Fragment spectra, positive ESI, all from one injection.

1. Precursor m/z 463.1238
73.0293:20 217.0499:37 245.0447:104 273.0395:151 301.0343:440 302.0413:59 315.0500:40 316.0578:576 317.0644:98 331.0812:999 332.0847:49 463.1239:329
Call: Fragment formulas: 331.0812 C17H15O7+, 315.0500 C16H11O7+, 301.0343 C15H9O7+, 273.0395 C14H9O6+, 245.0447 C13H9O5+. Ion formula C22H23O11+; adduct and structure open. Likely class: Flavonoids. CE 27.5.

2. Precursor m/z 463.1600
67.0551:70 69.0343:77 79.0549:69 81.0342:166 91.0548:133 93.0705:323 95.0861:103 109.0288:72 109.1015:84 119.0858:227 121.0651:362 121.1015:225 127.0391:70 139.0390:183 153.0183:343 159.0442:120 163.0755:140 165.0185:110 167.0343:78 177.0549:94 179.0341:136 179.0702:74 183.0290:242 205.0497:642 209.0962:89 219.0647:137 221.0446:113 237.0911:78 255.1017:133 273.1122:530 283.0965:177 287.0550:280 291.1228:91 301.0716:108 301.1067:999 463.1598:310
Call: Assigned ions: 301.1067 C17H17O5+, 273.1122 C16H17O4+, 205.0497 C11H9O4+. Ion formula C23H27O10+; adduct and structure open. CE 27.5.

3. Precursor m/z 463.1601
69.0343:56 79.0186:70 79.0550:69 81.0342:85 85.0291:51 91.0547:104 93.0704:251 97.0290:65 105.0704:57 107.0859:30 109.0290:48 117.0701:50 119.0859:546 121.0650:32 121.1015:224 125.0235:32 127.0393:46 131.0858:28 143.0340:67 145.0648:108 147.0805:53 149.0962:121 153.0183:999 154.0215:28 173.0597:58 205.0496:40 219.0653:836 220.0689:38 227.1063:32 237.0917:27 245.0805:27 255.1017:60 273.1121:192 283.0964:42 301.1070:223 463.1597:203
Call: Main product ions: 219.0653 C12H11O4+, 153.0183 C7H5O4+. Ion formula C23H27O10+; adduct and structure open. CE 27.5.

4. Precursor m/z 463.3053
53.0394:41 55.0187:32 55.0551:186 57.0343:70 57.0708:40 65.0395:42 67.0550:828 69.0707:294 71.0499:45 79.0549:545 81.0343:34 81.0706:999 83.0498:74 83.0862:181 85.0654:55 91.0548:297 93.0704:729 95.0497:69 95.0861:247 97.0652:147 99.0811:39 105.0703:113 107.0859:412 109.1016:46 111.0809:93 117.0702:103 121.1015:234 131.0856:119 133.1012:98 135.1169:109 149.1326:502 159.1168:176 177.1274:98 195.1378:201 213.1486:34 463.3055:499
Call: Fragments: 149.1326 C11H17+, 107.0859 C8H11+, 93.0704 C7H9+, 81.0706 C6H9+, 79.0549 C6H7+, 67.0550 C5H7+. Ion formula C27H43O6+; adduct and structure open. CE 27.5.

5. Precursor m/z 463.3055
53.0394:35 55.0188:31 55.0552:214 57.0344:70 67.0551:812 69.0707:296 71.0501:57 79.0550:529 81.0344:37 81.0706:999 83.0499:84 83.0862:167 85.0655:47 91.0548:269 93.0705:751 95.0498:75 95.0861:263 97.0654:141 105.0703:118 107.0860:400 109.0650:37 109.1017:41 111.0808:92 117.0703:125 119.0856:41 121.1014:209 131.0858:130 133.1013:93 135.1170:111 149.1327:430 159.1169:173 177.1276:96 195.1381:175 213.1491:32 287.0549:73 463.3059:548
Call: Ion formula C27H43O6+; adduct and structure open. CE 27.5.

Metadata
Study organism: Persicaria chinensis
Instrument: Q Exactive
Title: Reference metabolome of Persicaria chinensis, several tissues, redundant spectra removed
